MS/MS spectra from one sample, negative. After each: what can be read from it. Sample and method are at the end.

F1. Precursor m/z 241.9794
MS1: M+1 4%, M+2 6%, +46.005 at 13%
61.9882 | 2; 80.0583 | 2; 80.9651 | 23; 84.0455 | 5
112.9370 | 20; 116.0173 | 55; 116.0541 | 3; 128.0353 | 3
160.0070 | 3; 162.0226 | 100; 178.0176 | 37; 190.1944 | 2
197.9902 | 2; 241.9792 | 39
C5H8NO6S2-; most likely C5H9NO6S2 as [M-H]-. No structure assigned. Elutes at 1.1 min. Collision energy 30.
Chance of each structure for C5H9NO6S2 [M-H]-: CC(=O)NC(CSS(=O)(=O)O)C(=O)O (in silico) (0.22); other (0.78)

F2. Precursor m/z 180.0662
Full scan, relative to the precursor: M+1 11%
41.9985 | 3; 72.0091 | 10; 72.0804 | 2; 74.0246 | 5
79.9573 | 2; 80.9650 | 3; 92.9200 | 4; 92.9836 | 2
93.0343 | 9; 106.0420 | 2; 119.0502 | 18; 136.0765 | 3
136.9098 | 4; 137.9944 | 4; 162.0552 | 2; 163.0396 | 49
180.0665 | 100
[M-H]- of Tyrosine (C9H11NO3); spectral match. NC(Cc1ccc(O)cc1)C(=O)O. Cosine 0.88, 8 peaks. Elutes at 1.1 min. Collision energy 30.

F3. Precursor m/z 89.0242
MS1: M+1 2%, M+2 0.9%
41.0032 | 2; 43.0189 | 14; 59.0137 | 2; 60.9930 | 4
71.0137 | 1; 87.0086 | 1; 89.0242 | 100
Fragments: 71.0137 C3H3O2-, 60.9930 CHO3-, 59.0137 C2H3O2-, 43.0189 C2H3O-, 41.0032 C2HO-. The ion is C3H5O3-. Possibly formed in the source. Elutes at 1.1 min. Collision energy 30.

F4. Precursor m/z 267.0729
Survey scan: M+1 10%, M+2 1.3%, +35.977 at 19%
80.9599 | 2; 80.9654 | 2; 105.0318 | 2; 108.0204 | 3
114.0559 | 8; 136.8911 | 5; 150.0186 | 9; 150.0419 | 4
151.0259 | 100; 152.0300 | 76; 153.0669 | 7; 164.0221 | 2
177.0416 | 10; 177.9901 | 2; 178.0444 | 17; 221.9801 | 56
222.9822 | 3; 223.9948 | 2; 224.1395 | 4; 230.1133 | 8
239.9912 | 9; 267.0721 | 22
C10H11N4O5-; most likely C10H12N4O5 as [M-H]-. No structure assigned. Elutes at 1.1 min. Collision energy 30.
Chance of each structure for C10H12N4O5 [M-H]-: O=c1[nH]c(=O)c2ncn(C3CC(O)C(CO)O3)c2[nH]1 (0.16); O=c1[nH]c2ncn(C3CC(O)C(CO)O3)c(=O)c2[nH]1 (0.08); xanthosine, O=c1nc(O)c2c(ncn2C2CC(O)C(CO)O2)[nH]1 (0.06); O=c1c2ncn(C3CC(O)C(CO)O3)c2ncn1O (0.04); O=c1[nH]c2cn(C3CC(O)C(CO)O3)c(=O)nc2[nH]1 (0.03); other (0.63)

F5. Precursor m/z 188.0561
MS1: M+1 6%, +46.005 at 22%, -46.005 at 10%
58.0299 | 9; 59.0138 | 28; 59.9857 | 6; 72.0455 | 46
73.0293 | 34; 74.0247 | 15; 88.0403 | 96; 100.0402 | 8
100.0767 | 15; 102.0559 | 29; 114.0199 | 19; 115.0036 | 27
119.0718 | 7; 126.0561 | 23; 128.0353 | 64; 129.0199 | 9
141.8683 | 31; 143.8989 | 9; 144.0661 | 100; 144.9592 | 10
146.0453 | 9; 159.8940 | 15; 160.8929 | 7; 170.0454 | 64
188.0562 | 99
Assigned ions: 170.0454 C7H8NO4-, 144.0661 C6H10NO3-, 128.0353 C5H6NO3-, 88.0403 C3H6NO2-. The ion is C7H10NO5-. Class: Carboxylic acids and derivatives. Elutes at 1.2 min. Collision energy 30.

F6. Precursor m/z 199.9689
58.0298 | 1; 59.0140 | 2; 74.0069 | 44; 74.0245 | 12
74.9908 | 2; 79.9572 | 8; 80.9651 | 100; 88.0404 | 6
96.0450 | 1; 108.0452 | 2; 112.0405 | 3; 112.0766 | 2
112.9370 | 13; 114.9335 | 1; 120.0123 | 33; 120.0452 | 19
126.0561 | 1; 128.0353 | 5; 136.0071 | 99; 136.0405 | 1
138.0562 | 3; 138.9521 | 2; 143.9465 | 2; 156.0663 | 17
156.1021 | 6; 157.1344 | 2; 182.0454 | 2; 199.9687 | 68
Peaks explained: 136.0071 C3H6NO3S-, 120.0123 C3H6NO2S-, 112.9370 HO3S2-, 80.9651 HO3S-, 74.0069 C2H4NS-. C3H7NO5S2, seen as [M-H]-. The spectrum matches Cysteine-S-sulfate, NC(CSS(=O)(=O)O)C(=O)O (MSI level 2). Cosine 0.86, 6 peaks. Elutes at 1.2 min. Collision energy 30.

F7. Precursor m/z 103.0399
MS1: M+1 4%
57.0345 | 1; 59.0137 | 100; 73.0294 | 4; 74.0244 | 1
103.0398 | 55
The ion is C4H7O3-. Elutes at 1.2 min. Collision energy 30.

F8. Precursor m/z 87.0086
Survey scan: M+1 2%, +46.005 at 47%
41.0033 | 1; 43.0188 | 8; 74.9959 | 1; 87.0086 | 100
The ion is C3H3O3-. Elutes at 1.2 min. Collision energy 30.

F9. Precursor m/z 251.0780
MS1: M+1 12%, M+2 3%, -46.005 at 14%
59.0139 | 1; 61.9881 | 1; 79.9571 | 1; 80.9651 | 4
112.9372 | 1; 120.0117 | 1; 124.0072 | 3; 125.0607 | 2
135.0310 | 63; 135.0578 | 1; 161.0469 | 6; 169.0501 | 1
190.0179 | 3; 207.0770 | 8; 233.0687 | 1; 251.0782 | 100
The ion is C10H11N4O4-. Elutes at 1.2 min. Collision energy 30.

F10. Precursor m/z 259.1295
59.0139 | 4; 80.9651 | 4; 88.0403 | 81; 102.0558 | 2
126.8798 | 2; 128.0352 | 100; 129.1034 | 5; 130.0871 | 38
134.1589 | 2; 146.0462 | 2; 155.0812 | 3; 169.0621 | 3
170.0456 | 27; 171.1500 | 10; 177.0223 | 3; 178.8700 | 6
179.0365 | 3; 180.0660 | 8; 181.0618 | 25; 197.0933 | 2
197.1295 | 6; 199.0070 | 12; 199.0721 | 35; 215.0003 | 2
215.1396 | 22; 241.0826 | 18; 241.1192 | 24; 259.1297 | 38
The ion is C11H19N2O5-. Elutes at 1.2 min. Collision energy 30.

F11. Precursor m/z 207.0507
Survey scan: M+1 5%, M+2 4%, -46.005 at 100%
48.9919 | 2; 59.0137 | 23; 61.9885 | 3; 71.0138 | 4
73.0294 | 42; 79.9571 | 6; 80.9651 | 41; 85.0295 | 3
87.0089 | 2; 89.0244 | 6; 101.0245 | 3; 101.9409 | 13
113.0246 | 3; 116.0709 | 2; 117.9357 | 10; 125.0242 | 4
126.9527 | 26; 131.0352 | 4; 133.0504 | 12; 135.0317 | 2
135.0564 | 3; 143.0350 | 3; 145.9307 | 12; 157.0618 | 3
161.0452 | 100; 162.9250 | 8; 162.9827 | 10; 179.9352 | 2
The ion is C7H11O7-. Elutes at 1.2 min. Collision energy 30.

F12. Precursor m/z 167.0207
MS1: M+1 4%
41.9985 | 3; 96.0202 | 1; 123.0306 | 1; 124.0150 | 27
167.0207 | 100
Best structure, with high confidence: Uric acid, O=c1[nH]c(=O)c2[nH]c(O)nc2[nH]1 (C5H4N4O3, [M-H]-). Elutes at 1.2 min. Collision energy 30.
Chance of each structure for C5H4N4O3 [M-H]-: Uric acid, O=c1[nH]c(=O)c2[nH]c(O)nc2[nH]1 (0.94); other (0.06)

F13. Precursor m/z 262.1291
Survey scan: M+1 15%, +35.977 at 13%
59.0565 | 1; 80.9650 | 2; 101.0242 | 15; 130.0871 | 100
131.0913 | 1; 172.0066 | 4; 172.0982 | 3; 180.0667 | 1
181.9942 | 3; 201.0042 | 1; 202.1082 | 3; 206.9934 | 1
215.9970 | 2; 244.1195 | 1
C11H20NO6-; most likely C11H21NO6 as [M-H]-. No structure assigned. Elutes at 1.2 min. Collision energy 30.
Chance of each structure for C11H21NO6 [M-H]-: CC(C)CC(NCC(=O)C(O)C(O)CO)C(=O)O (0.17); CCC(C)C(NCC(=O)C(O)C(O)CO)C(=O)O (0.05); other (0.78)

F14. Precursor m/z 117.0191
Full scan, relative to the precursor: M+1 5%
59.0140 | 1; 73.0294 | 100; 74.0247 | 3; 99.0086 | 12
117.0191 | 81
The ion is C4H5O4-. Elutes at 1.2 min. Collision energy 30.

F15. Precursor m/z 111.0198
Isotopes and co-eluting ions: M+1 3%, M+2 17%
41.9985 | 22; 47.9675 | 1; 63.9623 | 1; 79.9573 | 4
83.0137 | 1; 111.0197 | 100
The ion is C4H3N2O2-. Elutes at 1.2 min. Collision energy 30.
Chance of each structure for C4H4N2O2 [M-H]-: Uracil, O=c1cc[nH]c(=O)[nH]1 (0.16); other (0.84)

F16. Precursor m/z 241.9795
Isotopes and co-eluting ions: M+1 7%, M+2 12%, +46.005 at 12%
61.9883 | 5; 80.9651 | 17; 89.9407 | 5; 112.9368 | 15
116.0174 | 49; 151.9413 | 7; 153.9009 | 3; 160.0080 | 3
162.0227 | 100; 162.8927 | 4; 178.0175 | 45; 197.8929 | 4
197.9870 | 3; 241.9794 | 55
C5H8NO6S2-; most likely C5H9NO6S2 as [M-H]-. No structure assigned. Elutes at 1.2 min. Collision energy 30.
Chance of each structure for C5H9NO6S2 [M-H]-: CC(=O)NC(CSS(=O)(=O)O)C(=O)O (in silico) (0.22); other (0.78)

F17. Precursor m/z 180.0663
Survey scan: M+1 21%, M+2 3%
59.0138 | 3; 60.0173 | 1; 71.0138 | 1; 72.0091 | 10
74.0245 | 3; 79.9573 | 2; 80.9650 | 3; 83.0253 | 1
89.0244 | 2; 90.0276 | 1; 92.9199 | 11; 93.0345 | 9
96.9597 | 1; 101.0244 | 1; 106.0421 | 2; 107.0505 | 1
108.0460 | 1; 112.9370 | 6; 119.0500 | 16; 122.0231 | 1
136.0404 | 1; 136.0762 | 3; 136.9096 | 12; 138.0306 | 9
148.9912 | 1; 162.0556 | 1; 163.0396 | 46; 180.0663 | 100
Formula C9H11NO3, ion [M-H]-. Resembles Tyrosine (NC(Cc1ccc(O)cc1)C(=O)O) but not peak for peak; possibly an isomer. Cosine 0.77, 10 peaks. Elutes at 1.2 min. Collision energy 30.

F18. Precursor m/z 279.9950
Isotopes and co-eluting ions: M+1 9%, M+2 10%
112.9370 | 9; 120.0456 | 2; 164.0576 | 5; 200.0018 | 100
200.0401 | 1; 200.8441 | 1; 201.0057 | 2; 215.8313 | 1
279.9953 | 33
C8H10NO6S2-; most likely C8H11NO6S2 as [M-H]-. No structure assigned. Elutes at 1.2 min. Collision energy 30.

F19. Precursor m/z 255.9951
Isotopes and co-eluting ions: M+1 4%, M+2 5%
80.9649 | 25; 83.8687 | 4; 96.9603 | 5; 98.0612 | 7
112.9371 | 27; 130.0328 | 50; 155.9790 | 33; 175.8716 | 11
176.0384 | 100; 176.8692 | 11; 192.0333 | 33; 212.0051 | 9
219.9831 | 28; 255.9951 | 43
Assigned ions: 176.0384 C6H10NO3S-, 130.0328 C5H8NOS-. C6H10NO6S2-; most likely C6H11NO6S2 as [M-H]-. No structure assigned. Elutes at 1.2 min. Collision energy 30.

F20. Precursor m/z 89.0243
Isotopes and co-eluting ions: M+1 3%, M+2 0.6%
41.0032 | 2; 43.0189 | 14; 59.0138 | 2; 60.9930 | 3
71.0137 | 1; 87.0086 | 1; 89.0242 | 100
Main product ions: 60.9930 CHO3-, 59.0138 C2H3O2-, 43.0189 C2H3O-. The ion is C3H5O3-. Elutes at 1.2 min. Collision energy 30.

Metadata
Species: Mus musculus
MS platform: Thermo Orbitrap Exploris 120
Run details: strain: C57BL/6J; time: 8 weeks; material: ileal contents; extract: 80% methanol-water; dose: 0 mg/kg; treatment: saline control (gavage)
Study: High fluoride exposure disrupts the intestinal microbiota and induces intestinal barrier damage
